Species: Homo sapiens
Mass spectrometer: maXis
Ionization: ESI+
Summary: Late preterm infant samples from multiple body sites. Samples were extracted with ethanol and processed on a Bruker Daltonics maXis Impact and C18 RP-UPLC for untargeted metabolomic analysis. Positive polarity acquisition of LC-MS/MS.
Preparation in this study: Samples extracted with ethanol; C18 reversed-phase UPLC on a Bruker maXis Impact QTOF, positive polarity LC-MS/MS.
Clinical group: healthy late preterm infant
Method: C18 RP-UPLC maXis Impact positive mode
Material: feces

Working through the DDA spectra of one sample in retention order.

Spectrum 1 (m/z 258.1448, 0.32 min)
84.045   59% (C4H6NO+)
84.082   100% (C5H10N+)
97.029   8% (C5H5O2+)
101.009   7%
119.020   14%
129.103   61% (C6H13N2O+)
130.050   15% (C5H8NO3+)
130.086   70% (C6H12NO2+)
143.019   14%
145.035   9%
147.114   20% (C6H15N2O2+)
157.097   17% (C7H13N2O2+)
161.031   16%
173.031   9%
185.030   9%
195.114   8% (C10H15N2O2+)
216.126   8% (C10H18NO4+)
258.146   22% (C11H20N3O4+ precursor)
The ion is C11H20N3O4+. Likely class: Carboxylic acids and derivatives. Confidence 1.00.

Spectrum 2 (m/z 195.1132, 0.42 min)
70.066   25% (C4H8N+)
77.042   4%
97.076   5% (C5H9N2+)
98.060   48% (C5H8NO+)
99.066   7%
121.066   15% (C8H9O+)
122.063   4%
122.097   16% (C8H12N+)
124.050   5%
125.071   83% (C6H9N2O+)
126.076   8%
135.046   5% (C8H7O2+)
137.071   5% (C7H9N2O+)
154.074   26%
166.136   4%
167.118   56% (C9H15N2O+)
168.120   5%
195.113   100% (C10H15N2O2+ precursor)
The ion is C10H15N2O2+. Likely class: Carboxylic acids and derivatives. Confidence 1.00.

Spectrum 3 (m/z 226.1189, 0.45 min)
70.067   18% (C4H8N+)
84.045   19% (C4H6NO+)
105.034   11% (C7H5O+)
125.071   37% (C6H9N2O+)
149.060   9% (C9H9O2+)
153.103   7% (C8H13N2O+)
154.074   5%
181.098   100% (C9H13N2O2+)
182.100   7%
209.092   22% (C10H13N2O3+)
209.129   10%
210.094   3%
C10H16N3O3+; most likely C10H15N3O3 as [M+H]+. No structure assigned. Likely class: Carboxylic acids and derivatives. Confidence 0.81.
Structure candidates, most likely first: NC(=O)CCC1NC(=O)C2CCCN2C1=O as [M+H]+ (in silico), p=17%; NC(=O)C1CCC(=O)N2CCCC2C(=O)N1 as [M+H]+, p=6%; 1,7-diazatricyclo[7.3.0.03,7]dodecane-2,6,8-trione, O=C1C2CCC(=O)N2C(=O)C2CCCN12 as [M+NH4]+, p=3%; none of these, p=74%

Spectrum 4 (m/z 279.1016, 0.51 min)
61.012   7% (C2H5S+)
84.045   89% (C4H6NO+)
85.030   6% (C4H5O2+)
102.054   9% (C4H8NO2+)
104.053   63% (C4H10NS+)
120.081   14%
122.060   11% (C7H8NO+)
128.106   7%
130.050   16% (C5H8NO3+)
131.016   7% (C5H7O2S+)
133.032   100% (C5H9O2S+)
150.059   33% (C5H12NO2S+)
168.066   34% (C8H10NO3+)
174.056   6%
198.113   8%
214.144   7%
216.069   12% (C9H14NO3S+)
216.125   9%
Formula C10H18N2O5S, ion [M+H]+. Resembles gamma-Glutamylmethionine (CSCCC(NC(=O)CCC(N)C(=O)O)C(=O)O) but not peak for peak; possibly an isomer.

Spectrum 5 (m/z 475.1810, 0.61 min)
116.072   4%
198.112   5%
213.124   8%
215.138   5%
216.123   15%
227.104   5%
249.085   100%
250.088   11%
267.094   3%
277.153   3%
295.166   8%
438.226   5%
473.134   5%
The ion is C20H28N4NaO8+. Confidence 0.96.

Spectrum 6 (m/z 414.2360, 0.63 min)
86.098   10% (C5H12N+)
116.071   4% (C5H10NO2+)
139.087   28% (C7H11N2O+)
167.083   29% (C8H11N2O2+)
189.125   4%
208.110   5% (C10H14N3O2+)
209.093   79% (C10H13N2O3+)
210.097   6%
222.042   4%
226.120   100% (C10H16N3O3+)
227.107   11% (C15H15O2+)
227.123   14%
294.179   5%
311.208   67% (C15H27N4O3+)
312.211   13%
314.083   4%
339.205   10% (C16H27N4O4+)
414.237   30% (C18H32N5O6+ precursor)
C18H32N5O6+; most likely C18H31N5O6 as [M+H]+. No structure assigned. Confidence 0.93.

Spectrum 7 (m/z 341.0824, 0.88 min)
70.066   10% (C4H8N+)
98.060   24% (C5H8NO+)
105.034   99% (C7H5O+)
107.050   13% (C7H7O+)
136.077   100% (C8H10NO+)
137.080   9%
141.105   12%
154.074   18%
155.081   16% (C7H11N2O2+)
163.077   81% (C10H11O2+)
164.080   8%
188.070   9% (C11H10NO2+)
211.113   9%
216.033   23% (C8H10NO4S+)
233.131   7% (C13H17N2O2+)
261.124   33% (C14H17N2O3+)
262.129   6%
341.086   12% (C14H17N2O6S+ precursor)
C14H17N2O6S+; most likely C14H16N2O6S as [M+H]+. No structure assigned. Confidence 0.93.
Structure candidates for C14H16N2O6S [M+H]+, most likely first: cyclo(Pro-sTyr), O=C1NC(Cc2ccc(OS(=O)(=O)O)cc2)C(=O)N2CCCC12, p=50%; none of these, p=50%

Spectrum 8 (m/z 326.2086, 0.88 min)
70.067   22% (C4H8N+)
86.097   11% (C5H12N+)
116.071   26% (C5H10NO2+)
134.072   24% (C7H8N3+)
149.058   7% (C4H9N2O4+)
151.124   5% (C9H15N2+)
180.078   30% (C8H10N3O2+)
181.095   12%
183.113   5% (C9H15N2O2+)
197.131   7%
207.103   10% (C12H15O3+)
209.093   5% (C10H13N2O3+)
210.102   5% (C13H12N3+)
213.124   100% (C10H17N2O3+)
214.129   14%
241.102   8%
280.162   5%
292.118   6%
C16H28N3O4+; most likely C16H27N3O4 as [M+H]+. No structure assigned. Confidence 0.90.
Structure candidates for C16H27N3O4 [M+H]+, most likely first: Ile-Pro-Pro, CCC(C)C(N)C(=O)N1CCCC1C(=O)N1CCCC1C(=O)O, p=31%; Leu-Pro-Pro, CC(C)CC(N)C(=O)N1CCCC1C(=O)N1CCCC1C(=O)O, p=16%; none of these, p=53%

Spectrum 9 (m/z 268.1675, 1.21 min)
70.068   6%
84.083   7%
105.034   4% (C7H5O+)
125.071   31% (C6H9N2O+)
126.091   5% (C7H12NO+)
149.014   4%
153.068   5% (C7H9N2O2+)
154.075   8%
181.134   11% (C10H17N2O+)
191.117   4% (C11H15N2O+)
209.130   100% (C11H17N2O2+)
210.133   12%
215.026   4%
226.159   16%
268.164   4% (C13H22N3O3+ precursor)
C13H22N3O3+; most likely C13H21N3O3 as [M+H]+. No structure assigned. Likely class: Carboxylic acids and derivatives. Confidence 0.92.
Structure candidates for C13H21N3O3 [M+H]+, most likely first: CC(=O)NCCCCC1NC(=O)C2CCCN2C1=O (in silico), p=21%; none of these, p=79%

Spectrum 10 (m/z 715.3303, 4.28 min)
85.032   17%
97.033   13%
127.044   34%
133.106   12%
145.055   74%
147.123   32%
163.066   16% (C9H8FN2+)
165.134   18%
175.119   12%
193.130   100%
194.134   13%
204.095   14%
211.141   70%
212.145   12%
229.153   29%
337.177   11%
355.189   36%
373.200   34%
C36H41F2N10O4+ fits the precursor and fragments; [M+H]+ of C36H40F2N10O4. Structure not assigned.

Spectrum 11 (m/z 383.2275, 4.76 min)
70.068   14%
95.088   6%
109.104   13%
114.059   6%
116.074   100%
117.077   6%
133.105   8%
147.120   11% (C8H16FO+)
154.091   6%
166.090   8%
168.106   5%
173.097   27% (C12H13O+)
180.107   13%
193.128   10%
222.154   43%
223.157   6%
250.151   10%
365.217   5% (C22H26FN4+)
Ion C22H28FN4O+; neutral C22H27FN4O, RDBE 11; structure open.

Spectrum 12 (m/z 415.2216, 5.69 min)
118.065   4% (C8H8N+)
130.065   22% (C9H8N+)
132.081   5% (C9H10N+)
133.100   3%
144.080   11% (C10H10N+)
146.060   38% (C9H8NO+)
147.117   6% (C11H15+)
159.091   33% (C10H11N2+)
160.095   3%
170.060   6% (C11H8NO+)
188.070   100% (C11H10NO2+)
189.073   11%
193.122   4%
205.096   5% (C11H13N2O2+)
351.205   12%
C23H31N2O5+; most likely C23H30N2O5 as [M+H]+. No structure assigned. Likely class: Carboxylic acids and derivatives. Confidence 0.97.

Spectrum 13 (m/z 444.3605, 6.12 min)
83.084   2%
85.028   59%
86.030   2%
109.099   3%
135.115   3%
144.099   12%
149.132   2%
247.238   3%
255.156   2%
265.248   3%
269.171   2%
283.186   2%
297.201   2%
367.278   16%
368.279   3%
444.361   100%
No annotation.

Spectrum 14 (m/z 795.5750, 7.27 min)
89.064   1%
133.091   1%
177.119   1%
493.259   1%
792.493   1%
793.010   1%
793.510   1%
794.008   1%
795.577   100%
Unknown.

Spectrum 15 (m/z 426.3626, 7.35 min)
85.030   100% (C4H5O2+)
86.034   5%
95.087   5% (C7H11+)
121.104   3%
144.104   22% (C7H14NO2+)
149.135   4% (C11H17+)
247.246   3%
265.259   4%
309.282   7% (C20H37O2+)
367.288   12% (C22H39O4+)
368.291   4%
426.362   97% (C25H48NO4+ precursor)
The ion is C25H48NO4+. Likely class: Fatty Acyls. Confidence 1.00.

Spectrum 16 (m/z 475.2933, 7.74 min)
109.100   7% (C8H13+)
113.026   5%
123.008   34%
141.019   88% (C6H5O4+)
142.024   8%
149.130   5%
151.005   6%
159.029   76% (C6H7O5+)
169.014   94% (C7H5O5+)
170.016   9%
187.025   100% (C7H7O6+)
188.034   7%
197.012   13%
197.079   24%
215.021   27% (C8H7O7+)
225.077   7% (C11H13O5+)
472.339   8%
473.343   9%
C24H43O9+; most likely C24H42O9 as [M+H]+. No structure assigned. Likely class: Carboxylic acids and derivatives. Confidence 0.95.
Structure candidates for C24H42O9 [M+H]+, most likely first: CCCCOC(=O)CC(C(=O)OCCCC)C(C(=O)OCCCC)C(O)C(=O)OCCCC (in silico), p=12%; none of these, p=88%

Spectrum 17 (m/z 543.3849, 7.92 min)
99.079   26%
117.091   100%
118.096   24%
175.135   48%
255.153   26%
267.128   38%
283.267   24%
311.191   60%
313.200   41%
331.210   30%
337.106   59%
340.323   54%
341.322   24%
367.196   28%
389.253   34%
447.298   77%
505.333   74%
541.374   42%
Not annotated.

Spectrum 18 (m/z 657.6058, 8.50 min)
111.119   3%
135.118   4%
149.133   7% (C11H17+)
247.243   24% (C18H31+)
248.246   4%
265.253   27% (C18H33O+)
266.255   7%
311.296   100% (C20H39O2+)
312.299   19%
The ion is C40H81O6+. Likely class: Fatty Acyls. Confidence 0.99.

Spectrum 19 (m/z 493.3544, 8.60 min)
105.034   12% (C7H5O+)
149.060   100% (C9H9O2+)
150.063   10%
309.279   90% (C20H37O2+)
310.283   20%
C29H49O6+; most likely C29H48O6 as [M+H]+. No structure assigned. Confidence 0.98.
Structure candidates for C29H48O6 [M+H]+, most likely first: CCCCCCC(O)CCCCCCCCCCC(=O)OCCOCCOC(=O)c1ccccc1 (in silico), p=20%; none of these, p=80%

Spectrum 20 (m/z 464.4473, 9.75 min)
236.240   13% (C16H30N+)
252.269   11% (C17H34N+)
264.268   100% (C18H34N+)
265.272   27%
266.272   4%
282.277   18%
ceramide; Cer 18:1;O2/12:0; C30H59NO3; [M+H-H2O]+.
